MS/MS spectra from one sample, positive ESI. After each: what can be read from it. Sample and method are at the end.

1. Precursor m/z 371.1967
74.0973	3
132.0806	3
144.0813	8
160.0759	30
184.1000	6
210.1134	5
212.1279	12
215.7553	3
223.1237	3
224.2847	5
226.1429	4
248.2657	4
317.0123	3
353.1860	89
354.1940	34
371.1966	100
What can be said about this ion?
C21H27N2O4+; most likely C21H26N2O4 as [M+H]+. No structure assigned. Likely class: Yohimbine alkaloids. Estimated probability 0.98. Retention 257 s.
Ranked candidates for C21H26N2O4 [M+H]+: COC(=O)C1C(O)CCC2CN3CCC4(O)C(=Nc5ccccc54)C3CC21: 0.27 | COC(=O)C1C(O)CCC2CN3CCc4c(n(O)c5ccccc45)C3CC21: 0.09 | Yohimbine beta-N-oxide, COC(=O)C1C(O)CCC2C[N+]3([O-])CCc4c([nH]c5ccccc45)C3CC21: 0.04 | something else: 0.60
Fragment ions: 144.0813 C10H10N+ | 160.0759 C10H10NO+ | 210.1134 C11H16NO3+ | 212.1279 C11H18NO3+ | 353.1860 C21H25N2O3+ (H2O lost) | 354.1940 C21H26N2O3+• | 371.1966 C21H27N2O4+ precursor

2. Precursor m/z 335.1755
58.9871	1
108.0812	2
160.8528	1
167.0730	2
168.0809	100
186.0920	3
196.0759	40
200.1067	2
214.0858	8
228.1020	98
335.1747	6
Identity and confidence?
C21H23N2O2+; most likely C21H22N2O2 as [M+H]+. No structure assigned. Estimated probability 0.86. Retention 259 s.
Ranked candidates: C=C(C(=O)OC)c1[nH]c2ccccc2c1CC[n+]1cccc(CC)c1 as [M]+: 0.06 | Lochnericine, CCC12CC(C(=O)OC)=C3Nc4ccccc4C34CCN(CC3OC31)C42 as [M+H-H2O]+: 0.05 | C=CC12C=CCN3CCC4(C(=C(C(=O)OC)C1)Nc1ccccc14)C32 as [M+H]+: 0.04 | something else: 0.85
Fragment ions: 168.0809 C12H10N+ | 196.0759 C13H10NO+ | 214.0858 C13H12NO2+ | 228.1020 C14H14NO2+ | 335.1747 C21H23N2O2+ precursor

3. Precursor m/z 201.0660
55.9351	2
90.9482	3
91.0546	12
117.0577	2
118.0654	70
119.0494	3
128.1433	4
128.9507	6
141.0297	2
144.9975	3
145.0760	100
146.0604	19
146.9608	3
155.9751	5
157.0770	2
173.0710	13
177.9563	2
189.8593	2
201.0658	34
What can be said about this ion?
The ion is C11H9N2O2+. Estimated probability 1.00. Retention 260 s.
Fragment ions: 91.0546 C7H7+ | 118.0654 C8H8N+ (C3HNO2 lost) | 145.0760 C9H9N2+ (C2O2 lost) | 146.0604 C9H8NO+ (C2HNO lost) | 173.0710 C10H9N2O+ (CO lost) | 201.0658 C11H9N2O2+ precursor

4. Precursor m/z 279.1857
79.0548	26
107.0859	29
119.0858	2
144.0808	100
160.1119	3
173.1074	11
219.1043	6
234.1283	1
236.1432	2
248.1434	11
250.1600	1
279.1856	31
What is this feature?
C19H23N2+; most likely C19H22N2 as [M+H]+. No structure assigned. Estimated probability 0.91. Retention 263 s.
Ranked candidates for C19H22N2 [M+H]+: CCC1=CC2CC3c4[nH]c5ccccc5c4CCN(C2)C13: 0.33 | CCC12C=CC3C(C1)c1[nH]c4ccccc4c1CCN3C2: 0.06 | CC1=CCC2C(C1)CN1CCc3c([nH]c4ccccc34)C21: 0.05 | CCC1=CC2CCC1N1CCc3c([nH]c4ccccc34)C21 (in silico): 0.03 | something else: 0.53
Fragment ions: 79.0548 C6H7+ | 107.0859 C8H11+ | 144.0808 C10H10N+ | 173.1074 C11H13N2+ | 248.1434 C18H18N+ (CH5N lost) | 279.1856 C19H23N2+ precursor

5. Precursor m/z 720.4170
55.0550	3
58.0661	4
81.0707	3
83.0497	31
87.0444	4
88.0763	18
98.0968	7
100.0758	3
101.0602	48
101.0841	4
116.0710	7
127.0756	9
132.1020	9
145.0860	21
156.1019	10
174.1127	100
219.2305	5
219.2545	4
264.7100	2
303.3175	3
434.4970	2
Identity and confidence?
The ion is C35H62NO14+. Estimated probability 0.99. Retention 269 s.
Fragment ions: 58.0661 C3H8N+ | 83.0497 C5H7O+ | 87.0444 C4H7O2+ | 88.0763 C4H10NO+ | 98.0968 C6H12N+ | 101.0602 C5H9O2+ | 116.0710 C5H10NO2+ | 127.0756 C7H11O2+ | 132.1020 C6H14NO2+ | 145.0860 C7H13O3+ | 156.1019 C8H14NO2+ | 174.1127 C8H16NO3+

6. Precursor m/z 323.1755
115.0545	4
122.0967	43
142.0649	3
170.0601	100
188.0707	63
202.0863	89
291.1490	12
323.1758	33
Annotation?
C20H23N2O2+; most likely C20H22N2O2 as [M+H]+. No structure assigned. Estimated probability 0.99. Retention 269 s.
Ranked candidates for C20H22N2O2 [M+H]+: Akuammicine, CC=C1CN2CCC34C(=C(C(=O)OC)C1CC23)Nc1ccccc14: 0.38 | something else: 0.62
Fragment ions: 122.0967 C8H12N+ | 170.0601 C11H8NO+ | 188.0707 C11H10NO2+ | 202.0863 C12H12NO2+ | 291.1490 C19H19N2O+ (CH4O lost) | 323.1758 C20H23N2O2+ precursor

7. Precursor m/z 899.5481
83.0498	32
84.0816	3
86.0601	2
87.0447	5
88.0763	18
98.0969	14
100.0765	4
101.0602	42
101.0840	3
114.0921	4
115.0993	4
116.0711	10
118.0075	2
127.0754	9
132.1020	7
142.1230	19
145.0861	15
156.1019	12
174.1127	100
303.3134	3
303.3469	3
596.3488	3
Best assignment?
The ion is C46H79N2O15+. Likely class: Organooxygen compounds. Estimated probability 1.00. Retention 270 s.
Fragment ions: 83.0498 C5H7O+ | 87.0447 C4H7O2+ | 88.0763 C4H10NO+ | 98.0969 C6H12N+ | 100.0765 C5H10NO+ | 101.0602 C5H9O2+ | 114.0921 C6H12NO+ | 116.0711 C5H10NO2+ | 127.0754 C7H11O2+ | 132.1020 C6H14NO2+ | 142.1230 C8H16NO+ | 145.0861 C7H13O3+ | 156.1019 C8H14NO2+ | 174.1127 C8H16NO3+

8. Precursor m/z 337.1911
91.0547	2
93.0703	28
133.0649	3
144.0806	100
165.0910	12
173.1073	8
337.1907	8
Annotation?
Putatively Catharanthine (C21H24N2O2, [M+H]+): c1ccc2c3c([nH]c2c1)C1(C(=O)OC)CC2C=C(CC)C1N(CC3)C2. Compound class: Alkaloids and derivatives > Ibogan-type alkaloids. Retention 271 s.
Fragment ions: 91.0547 C7H7+ | 93.0703 C7H9+ | 133.0649 C9H9O+ | 144.0806 C10H10N+ | 165.0910 C10H13O2+ | 173.1073 C11H13N2+ | 337.1907 C21H25N2O2+ precursor

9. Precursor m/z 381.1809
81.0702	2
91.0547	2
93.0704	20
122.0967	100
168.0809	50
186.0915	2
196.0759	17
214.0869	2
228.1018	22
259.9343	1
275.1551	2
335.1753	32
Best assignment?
C22H25N2O4+; most likely C22H24N2O4 as [M+H]+. No structure assigned. Estimated probability 0.86. Retention 275 s.
Fragment ions: 93.0704 C7H9+ | 122.0967 C8H12N+ | 168.0809 C12H10N+ | 196.0759 C13H10NO+ | 228.1018 C14H14NO2+ | 335.1753 C21H23N2O2+ (CH2O2 lost)

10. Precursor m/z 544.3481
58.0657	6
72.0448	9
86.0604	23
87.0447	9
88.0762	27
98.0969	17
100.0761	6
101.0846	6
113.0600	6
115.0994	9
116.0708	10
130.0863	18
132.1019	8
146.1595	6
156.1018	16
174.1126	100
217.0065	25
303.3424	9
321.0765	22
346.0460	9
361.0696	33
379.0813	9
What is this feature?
C28H50NO9+; most likely C28H49NO9 as [M+H]+. No structure assigned. Likely class: Organooxygen compounds. Estimated probability 0.90. Retention 279 s.
Fragment ions: 58.0657 C3H8N+ | 72.0448 C3H6NO+ | 86.0604 C4H8NO+ | 87.0447 C4H7O2+ | 88.0762 C4H10NO+ | 98.0969 C6H12N+ | 100.0761 C5H10NO+ | 113.0600 C6H9O2+ | 116.0708 C5H10NO2+ | 130.0863 C6H12NO2+ | 132.1019 C6H14NO2+ | 156.1018 C8H14NO2+ | 174.1126 C8H16NO3+

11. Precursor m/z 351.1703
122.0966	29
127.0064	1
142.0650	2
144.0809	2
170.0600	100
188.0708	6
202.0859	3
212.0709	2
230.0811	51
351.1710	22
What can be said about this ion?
The ion is C21H23N2O3+. Likely class: Indoles and derivatives. Estimated probability 0.99. Retention 282 s.
Ranked candidates for C21H24N2O4 [M+H-H2O]+: Mitraphylline, COC(=O)C1=COC(C)C2CN3CCC4(C(=O)Nc5ccccc54)C3CC12: 0.30 | something else: 0.70
Fragment ions: 122.0966 C8H12N+ | 170.0600 C11H8NO+ | 188.0708 C11H10NO2+ | 230.0811 C13H12NO3+ | 351.1710 C21H23N2O3+ precursor

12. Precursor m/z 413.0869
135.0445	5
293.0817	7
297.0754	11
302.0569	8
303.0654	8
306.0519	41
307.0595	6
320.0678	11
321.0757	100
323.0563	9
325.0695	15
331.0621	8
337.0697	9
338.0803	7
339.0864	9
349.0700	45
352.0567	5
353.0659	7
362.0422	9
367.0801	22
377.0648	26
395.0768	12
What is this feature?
C21H17O9+; most likely C21H16O9 as [M+H]+. No structure assigned. Likely class: Naphthacenes. Estimated probability 0.97. Retention 285 s.
Fragment ions: 135.0445 C8H7O2+ | 293.0817 C18H13O4+ | 297.0754 C17H13O5+ | 303.0654 C19H11O4+ | 306.0519 C18H10O5+• | 320.0678 C19H12O5+• | 321.0757 C19H13O5+ (C2H4O4 lost) | 323.0563 C18H11O6+ (C3H6O3 lost) | 339.0864 C19H15O6+ (C2H2O3 lost) | 353.0659 C19H13O7+ (C2H4O2 lost) | 395.0768 C21H15O8+ (H2O lost)

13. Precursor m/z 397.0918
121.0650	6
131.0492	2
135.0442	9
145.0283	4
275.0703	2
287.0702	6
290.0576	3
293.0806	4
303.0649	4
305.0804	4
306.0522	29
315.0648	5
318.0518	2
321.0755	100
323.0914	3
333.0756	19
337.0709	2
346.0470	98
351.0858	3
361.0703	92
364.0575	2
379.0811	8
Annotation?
The ion is C21H17O8+. Likely class: Naphthacenes. Estimated probability 1.00. Retention 288 s.
Ranked candidates: Adriamycinone, COc1cccc2c1C(=O)c1c(O)c3c(c(O)c1C2=O)CC(O)(C(=O)CO)CC3O as [M+H-H2O]+: 0.24 | COc1cccc2c1C(=O)c1c(O)c3c(c(O)c1C2=O)C=C(C(=O)CO)CC3O as [M+H]+: 0.20 | COc1cccc2c1C(=O)c1c(cc3c(c1O)C(O)=CC(O)(C(=O)CO)C3)C2=O as [M+H]+: 0.05 | COc1cccc2c1C(=O)c1c(O)c3c(c(O)c1C2=O)CC1(CC3O)OCC1=O as [M+H]+: 0.04 | COc1cccc2c1C(=O)c1c(O)c3c(c(O)c1C2=O)CC(O)(C(=O)CO)C=C3 as [M+H]+ (in silico): 0.03 | something else: 0.44
Fragment ions: 121.0650 C8H9O+ | 135.0442 C8H7O2+ | 287.0702 C19H11O3+ | 293.0806 C18H13O4+ | 303.0649 C19H11O4+ (C2H6O4 lost) | 306.0522 C18H10O5+• | 315.0648 C20H11O4+ (CH6O4 lost) | 321.0755 C19H13O5+ (C2H4O3 lost) | 333.0756 C20H13O5+ (CH2O2 + H2O lost) | 361.0703 C21H13O6+ (2 H2O lost) | 379.0811 C21H15O7+ (H2O lost)

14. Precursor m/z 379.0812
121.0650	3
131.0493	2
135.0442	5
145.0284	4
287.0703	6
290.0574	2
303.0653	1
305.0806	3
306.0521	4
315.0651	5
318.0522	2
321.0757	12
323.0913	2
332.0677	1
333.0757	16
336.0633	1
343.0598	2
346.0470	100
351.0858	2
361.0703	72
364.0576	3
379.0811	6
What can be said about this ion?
The ion is C21H15O7+. Estimated probability 1.00. Retention 288 s.
Fragment ions: 135.0442 C8H7O2+ | 287.0703 C19H11O3+ (C2H4O4 lost) | 315.0651 C20H11O4+ (CH2O2 + H2O lost) | 321.0757 C19H13O5+ (C2H2O2 lost) | 333.0757 C20H13O5+ (CH2O2 lost) | 361.0703 C21H13O6+ (H2O lost) | 379.0811 C21H15O7+ precursor

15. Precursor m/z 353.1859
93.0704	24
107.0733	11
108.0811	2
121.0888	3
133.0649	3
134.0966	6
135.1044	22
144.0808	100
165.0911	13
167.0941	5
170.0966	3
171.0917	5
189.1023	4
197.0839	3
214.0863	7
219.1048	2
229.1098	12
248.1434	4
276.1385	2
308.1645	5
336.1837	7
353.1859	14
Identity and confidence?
The ion is C21H25N2O3+. Estimated probability 1.00. Retention 291 s.
Fragment ions: 93.0704 C7H9+ | 107.0733 C7H9N+• | 134.0966 C9H12N+ | 135.1044 C9H13N+• | 144.0808 C10H10N+ | 165.0911 C10H13O2+ | 171.0917 C11H11N2+ | 214.0863 C13H12NO2+ | 229.1098 C14H15NO2+• | 248.1434 C18H18N+ | 308.1645 C20H22NO2+ (CH3NO lost) | 353.1859 C21H25N2O3+ precursor

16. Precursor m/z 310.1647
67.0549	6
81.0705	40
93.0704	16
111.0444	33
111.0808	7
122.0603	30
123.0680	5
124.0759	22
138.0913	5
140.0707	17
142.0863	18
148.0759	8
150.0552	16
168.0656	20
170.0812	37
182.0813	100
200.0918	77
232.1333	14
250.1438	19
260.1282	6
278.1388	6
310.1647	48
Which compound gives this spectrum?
The ion is C16H24NO5+. Likely class: Carboxylic acids and derivatives. Estimated probability 1.00. Retention 293 s.
Fragment ions: 67.0549 C5H7+ | 81.0705 C6H9+ | 93.0704 C7H9+ | 111.0444 C6H7O2+ | 111.0808 C7H11O+ | 122.0603 C7H8NO+ | 124.0759 C7H10NO+ | 138.0913 C8H12NO+ | 140.0707 C7H10NO2+ | 142.0863 C7H12NO2+ | 148.0759 C9H10NO+ | 150.0552 C8H8NO2+ | 168.0656 C8H10NO3+ | 170.0812 C8H12NO3+ | 182.0813 C9H12NO3+ | 200.0918 C9H14NO4+ | 232.1333 C14H18NO2+ (C2H6O3 lost) | 250.1438 C14H20NO3+ (C2H4O2 lost) | 260.1282 C15H18NO3+ (CH6O2 lost) | 278.1388 C15H20NO4+ (CH4O lost) | 310.1647 C16H24NO5+ precursor

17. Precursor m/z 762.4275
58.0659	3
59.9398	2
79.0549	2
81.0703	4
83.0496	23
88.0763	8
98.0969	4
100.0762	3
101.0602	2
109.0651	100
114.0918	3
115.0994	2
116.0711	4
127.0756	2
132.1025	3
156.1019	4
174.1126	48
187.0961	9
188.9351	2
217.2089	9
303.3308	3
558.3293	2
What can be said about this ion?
The ion is C37H64NO15+. Estimated probability 0.99. Retention 301 s.
Fragment ions: 83.0496 C5H7O+ | 88.0763 C4H10NO+ | 98.0969 C6H12N+ | 109.0651 C7H9O+ | 174.1126 C8H16NO3+ | 187.0961 C9H15O4+

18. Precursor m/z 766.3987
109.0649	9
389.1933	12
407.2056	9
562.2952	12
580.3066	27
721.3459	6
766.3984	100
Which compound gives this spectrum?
C37H61NNaO14+; most likely C37H61NO14 as [M+Na]+. No structure assigned. Likely class: Organooxygen compounds. Estimated probability 0.99. Retention 301 s.
Ranked candidates for C37H61NO14 [M+Na]+: Leucomycin A9, COC1C(O)CC(=O)OC(C)CC=CC=CC(O)C(C)CC(CC=O)C1OC1OC(C)C(OC2CC(C)(O)C(OC(C)=O)C(C)O2)C(N(C)C)C1O: 0.44 | COC1C(O)CC(=O)OC(C)CC=CC=CC(O)C(C)CC(CC=O)C1OC1OC(C)C(OC2CC(C)(OC(C)=O)C(O)C(C)O2)C(N(C)C)C1O: 0.06 | COC1C(O)CC(=O)OC(C)CC=CC=CC(O)C(C)CC(C(C)=O)C1OC1OC(C)C(OC2CC(C)(O)C(OC(C)=O)C(C)O2)C(N(C)C)C1O (in silico): 0.03 | something else: 0.47
Fragment ions: 109.0649 C7H9O+ | 389.1933 C20H30NaO6+ | 407.2056 C20H32NaO7+ | 766.3984 C37H61NNaO14+ precursor

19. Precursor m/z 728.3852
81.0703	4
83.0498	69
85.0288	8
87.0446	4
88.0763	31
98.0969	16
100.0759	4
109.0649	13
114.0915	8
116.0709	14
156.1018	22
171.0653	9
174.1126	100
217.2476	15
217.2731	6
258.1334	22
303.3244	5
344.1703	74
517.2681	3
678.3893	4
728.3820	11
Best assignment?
C36H58NO14+; most likely C36H57NO14 as [M+H]+. No structure assigned. Likely class: Organooxygen compounds. Estimated probability 0.96. Retention 304 s.
Fragment ions: 83.0498 C5H7O+ | 85.0288 C4H5O2+ | 87.0446 C4H7O2+ | 88.0763 C4H10NO+ | 98.0969 C6H12N+ | 100.0759 C5H10NO+ | 109.0649 C7H9O+ | 114.0915 C6H12NO+ | 116.0709 C5H10NO2+ | 156.1018 C8H14NO2+ | 171.0653 C8H11O4+ | 174.1126 C8H16NO3+ | 258.1334 C12H20NO5+ | 344.1703 C16H26NO7+ | 728.3820 C36H58NO14+ precursor

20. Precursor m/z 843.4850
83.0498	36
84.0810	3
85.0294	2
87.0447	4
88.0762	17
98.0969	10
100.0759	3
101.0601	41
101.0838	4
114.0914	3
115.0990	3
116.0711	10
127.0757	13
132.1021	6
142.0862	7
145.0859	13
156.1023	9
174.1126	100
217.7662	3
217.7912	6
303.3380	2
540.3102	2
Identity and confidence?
The ion is C42H71N2O15+. Likely class: Organooxygen compounds. Estimated probability 0.98. Retention 306 s.
Fragment ions: 83.0498 C5H7O+ | 87.0447 C4H7O2+ | 88.0762 C4H10NO+ | 98.0969 C6H12N+ | 101.0601 C5H9O2+ | 116.0711 C5H10NO2+ | 127.0757 C7H11O2+ | 132.1021 C6H14NO2+ | 142.0862 C7H12NO2+ | 145.0859 C7H13O3+ | 156.1023 C8H14NO2+ | 174.1126 C8H16NO3+

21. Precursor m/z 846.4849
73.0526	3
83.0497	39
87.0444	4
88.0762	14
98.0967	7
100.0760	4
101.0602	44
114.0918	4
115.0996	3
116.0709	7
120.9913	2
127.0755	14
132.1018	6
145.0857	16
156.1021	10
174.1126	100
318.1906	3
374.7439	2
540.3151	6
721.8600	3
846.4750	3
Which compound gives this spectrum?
The ion is C42H72NO16+. Likely class: Organooxygen compounds. Estimated probability 1.00. Retention 317 s.
Fragment ions: 83.0497 C5H7O+ | 88.0762 C4H10NO+ | 98.0967 C6H12N+ | 101.0602 C5H9O2+ | 114.0918 C6H12NO+ | 116.0709 C5H10NO2+ | 127.0755 C7H11O2+ | 132.1018 C6H14NO2+ | 145.0857 C7H13O3+ | 156.1021 C8H14NO2+ | 174.1126 C8H16NO3+

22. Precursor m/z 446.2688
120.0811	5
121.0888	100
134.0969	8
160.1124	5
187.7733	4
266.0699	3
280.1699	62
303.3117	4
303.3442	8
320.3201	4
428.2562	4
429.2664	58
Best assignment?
C29H36NO3+; most likely C29H35NO3 as [M+H]+. No structure assigned. Estimated probability 0.75. Retention 320 s.
Ranked candidates for C29H35NO3 [M+H]+: CN(C)c1ccc(C2CC3(C)C(CCC3(O)C#CCO)C3CCC4=CC(=O)CCC4=C23)cc1: 0.16 | CC#CC1(O)CCC2C3CCC4=CC(=O)CCC4=C3C(c3ccc([N+](C)(C)[O-])cc3)CC21C: 0.13 | CC#CC1(O)CCC2C3CCC4=CC(=O)CCC4=C3C(c3ccc(N(C)C)cc3)OCC21C: 0.05 | CC#CC1(O)OCCC2C3CCC4=CC(=O)CCC4=C3C(c3ccc(N(C)C)cc3)CC21C: 0.03 | CN(C)c1ccc(C2CC3(C)C(CCC34CCC(=O)O4)C3CCC4=CC(=O)CCC4=C23)cc1: 0.03 | something else: 0.60
Fragment ions: 120.0811 C8H10N+ | 121.0888 C8H11N+• | 134.0969 C9H12N+ | 160.1124 C11H14N+ | 280.1699 C19H22NO+ | 429.2664 C29H35NO2+•

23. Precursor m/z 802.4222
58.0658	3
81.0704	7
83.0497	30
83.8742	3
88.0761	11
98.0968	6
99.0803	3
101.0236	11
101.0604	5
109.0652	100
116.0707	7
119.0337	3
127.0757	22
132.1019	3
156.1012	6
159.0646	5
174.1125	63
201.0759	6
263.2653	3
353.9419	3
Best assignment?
The ion is C39H64NO16+. Likely class: Carboxylic acids and derivatives. Estimated probability 0.99. Retention 325 s.
Fragment ions: 81.0704 C6H9+ | 83.0497 C5H7O+ | 88.0761 C4H10NO+ | 98.0968 C6H12N+ | 101.0236 C4H5O3+ | 101.0604 C5H9O2+ | 109.0652 C7H9O+ | 116.0707 C5H10NO2+ | 127.0757 C7H11O2+ | 156.1012 C8H14NO2+ | 159.0646 C7H11O4+ | 174.1125 C8H16NO3+ | 201.0759 C9H13O5+

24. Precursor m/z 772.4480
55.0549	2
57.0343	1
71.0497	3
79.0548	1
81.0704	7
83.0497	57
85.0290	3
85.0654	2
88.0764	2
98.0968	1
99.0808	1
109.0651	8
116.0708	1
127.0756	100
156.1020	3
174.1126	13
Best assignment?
The ion is C39H66NO14+. Estimated probability 1.00. Retention 326 s.
Fragment ions: 81.0704 C6H9+ | 83.0497 C5H7O+ | 109.0651 C7H9O+ | 127.0756 C7H11O2+ | 174.1126 C8H16NO3+

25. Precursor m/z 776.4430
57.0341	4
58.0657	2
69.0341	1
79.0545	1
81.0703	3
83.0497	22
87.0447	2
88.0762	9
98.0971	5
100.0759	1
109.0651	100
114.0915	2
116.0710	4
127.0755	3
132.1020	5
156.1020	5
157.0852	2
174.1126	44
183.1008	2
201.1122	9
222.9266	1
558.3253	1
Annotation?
The ion is C38H66NO15+. Estimated probability 0.99. Retention 326 s.
Fragment ions: 57.0341 C3H5O+ | 83.0497 C5H7O+ | 88.0762 C4H10NO+ | 98.0971 C6H12N+ | 109.0651 C7H9O+ | 132.1020 C6H14NO2+ | 156.1020 C8H14NO2+ | 174.1126 C8H16NO3+ | 201.1122 C10H17O4+

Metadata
Mass spectrometer: Q Exactive HF
Preparation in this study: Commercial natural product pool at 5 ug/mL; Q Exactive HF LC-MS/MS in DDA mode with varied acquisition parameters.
Method: DDA, microscans 3
Material: commercial natural products pool
Dose: 5 ug/mL
Data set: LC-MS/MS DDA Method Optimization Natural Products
